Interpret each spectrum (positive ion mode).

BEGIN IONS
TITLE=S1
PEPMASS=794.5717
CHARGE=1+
79.0535 17 C6H7+
81.0700 24 C6H9+
85.1013 8 C6H13+
86.0969 15 C5H12N+
91.0550 14 C7H7+
95.0862 18 C7H11+
105.0702 6 C8H9+
109.1038 9
117.0709 7 C9H9+
119.0856 7 C9H11+
124.9995 18 C2H6O4P+
131.0857 8 C10H11+
133.1010 8 C10H13+
184.0751 100
185.0781 14
385.2766 7
605.5455 11
651.5361 26
652.5389 13
653.5584 28 C43H73O4+
654.5579 8 C39H77NO4P+
792.5591 6
END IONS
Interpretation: Ion formula C45H81NO8P+; adduct and structure open. Class: Glycerophospholipids. Eluted at 5.7 min.

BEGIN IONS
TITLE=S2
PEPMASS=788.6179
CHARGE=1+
81.0706 2
86.0971 25 C5H12N+
87.1001 2
91.0536 3
95.0857 3
125.0005 21 C2H6O4P+
184.0750 100
185.0792 6
END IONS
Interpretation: Lipid: PC 36:1 (C44H86NO8P, [M+H]+). Eluted at 5.8 min.

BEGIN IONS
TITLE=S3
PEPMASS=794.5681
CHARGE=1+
79.0545 20 C6H7+
81.0692 15 C6H9+
83.0848 7 C6H11+
85.1014 19 C6H13+
86.0974 19 C5H12N+
91.0536 28 C7H7+
93.0694 17 C7H9+
95.0868 15 C7H11+
98.9854 10 H4O4P+
105.0686 14
125.0005 15 C2H6O4P+
131.0862 11 C10H11+
145.1048 9
184.0743 100 C5H15NO4P+
185.0766 10
341.3087 7 C21H41O3+
605.5530 7 C39H73O4+
606.5580 8
651.5377 30
652.5395 12
653.5504 25
654.5504 20
END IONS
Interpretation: Ion formula C45H81NO8P+; adduct and structure open. Class: Glycerophospholipids. Eluted at 5.8 min.

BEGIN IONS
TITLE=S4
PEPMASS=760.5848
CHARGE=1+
79.0554 2
86.0968 21 C5H12N+
104.1062 3
125.0003 18 C2H6O4P+
184.0745 100 C5H15NO4P+
185.0783 4
577.5226 3
760.5848 2 precursor
END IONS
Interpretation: Fragments are those of a phosphatidylcholine. Mass fits PC 34:1, C42H82NO8P, as [M+H]+. Eluted at 6.2 min.

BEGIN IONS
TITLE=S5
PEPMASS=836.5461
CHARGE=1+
79.0537 10 C6H7+
81.0706 7 C6H9+
86.0964 21 C5H12N+
87.0428 5
88.0395 7 C3H6NO2+
91.0542 14 C7H7+
93.0702 8 C7H9+
95.0860 10 C7H11+
105.0708 8 C8H9+
117.0699 6 C9H9+
119.0856 4 C9H11+
121.1018 4 C9H13+
125.0008 14 C2H6O4P+
131.0871 5 C10H11+
184.0747 100
185.0759 6
341.3049 6 C21H41O3+
354.3011 4 C21H40NO3+
651.5384 22
652.5431 12
653.5508 13
654.5587 8
END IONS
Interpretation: C46H79NO10P+; most likely C46H78NO10P as [M+H]+. No structure assigned. Class: Glycerophospholipids. Eluted at 6.3 min.

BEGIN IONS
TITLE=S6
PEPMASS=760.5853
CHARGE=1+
86.0968 20 C5H12N+
95.0853 3
98.9839 3
109.1015 4
125.0004 22 C2H6O4P+
184.0751 100
185.0767 7
577.5188 2
END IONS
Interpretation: [M+H]+ of PC 34:1, C42H82NO8P (rule-based lipid annotation). Eluted at 6.4 min.

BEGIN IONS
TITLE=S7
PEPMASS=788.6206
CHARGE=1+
79.0558 4
81.0697 2
83.0850 3
86.0967 17 C5H12N+
91.0550 3
95.0859 6 C7H11+
125.0009 13 C2H6O4P+
143.0130 2
184.0745 100 C5H15NO4P+
185.0766 4
603.5329 7 C39H71O4+
604.5367 2
605.5498 6
651.5374 3
END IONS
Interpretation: phosphatidylcholine; PC 36:1; C44H86NO8P; [M+H]+. Eluted at 6.4 min.

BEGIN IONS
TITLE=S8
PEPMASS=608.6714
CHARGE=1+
81.0712 4
184.0713 7
268.2998 10 C18H38N+
281.3000 10
282.2805 69
282.3151 100 C19H40N+
283.2862 11
283.3224 23
284.2855 3
299.3069 10
309.3253 6
310.3114 59
311.3179 18
327.3430 9
454.4947 4
482.5260 4
520.5818 31 C36H74N+ loss of C5H12O
521.5895 10
522.6044 4
538.5972 8 C36H76NO+ loss of C5H10
565.5645 7
608.6709 23 precursor
END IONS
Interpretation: Ion formula C41H86NO+; adduct and structure open. Eluted at 6.6 min.

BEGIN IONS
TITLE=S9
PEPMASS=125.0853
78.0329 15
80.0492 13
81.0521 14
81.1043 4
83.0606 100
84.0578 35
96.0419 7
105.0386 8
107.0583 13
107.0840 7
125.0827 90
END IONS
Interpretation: No confident match or formula. Eluted at 6.7 min.

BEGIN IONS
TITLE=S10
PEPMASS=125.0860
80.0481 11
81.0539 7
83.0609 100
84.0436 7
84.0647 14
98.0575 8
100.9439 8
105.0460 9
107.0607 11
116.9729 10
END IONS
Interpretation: Not annotated. Eluted at 6.7 min.

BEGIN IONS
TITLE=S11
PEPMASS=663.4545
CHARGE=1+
98.9883 6
119.0890 8
147.1148 9
184.0725 22
251.0486 29
307.1098 11
327.0793 91
341.2992 7
347.9768 6
383.1397 100 C22H24O4P+
384.1483 9
439.2028 54 C26H32O4P+
440.2048 35
495.2655 74 C30H40O4P+
496.2720 26
497.2619 11
551.3267 31 C34H48O4P+
552.3313 14
553.3417 6
607.3933 26 C38H56O4P+ loss of C4H8
608.3959 10
663.4532 15 precursor
END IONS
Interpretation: Level 3: C42H63O4P | [M+H]+ | Tris(2,4-di-tert-butylphenyl)phosphate or isomer | CC(C)(C)c1ccc(OP(=O)(Oc2ccc(C(C)(C)C)cc2C(C)(C)C)Oc2ccc(C(C)(C)C)cc2C(C)(C)C)c(C(C)(C)C)c1. Class: Organic acids and derivatives > Organic phosphoric acids and derivatives. Eluted at 7.0 min.

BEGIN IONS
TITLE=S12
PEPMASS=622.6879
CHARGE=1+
83.0847 6 C6H11+
85.1016 8 C6H13+
93.0680 5
170.1920 6 C11H24N+
184.0728 6
240.2721 11 C16H34N+
254.2868 77 C17H36N+
255.2879 21
256.2940 7
264.2662 9
282.3171 100 C19H40N+
283.3219 18
338.3771 9 C23H48N+
492.5496 77 C34H70N+
493.5543 27
494.5657 12 C34H72N+
495.5739 10
496.5513 5 C33H70NO+
510.5612 12 C34H72NO+
511.5618 8
619.3519 7
622.6814 30
END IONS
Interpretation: Ion formula C42H88NO+; adduct and structure open. Eluted at 7.2 min.

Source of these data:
Species: Mus musculus
MS platform: maXis
This injection: material: heart tissue
Title: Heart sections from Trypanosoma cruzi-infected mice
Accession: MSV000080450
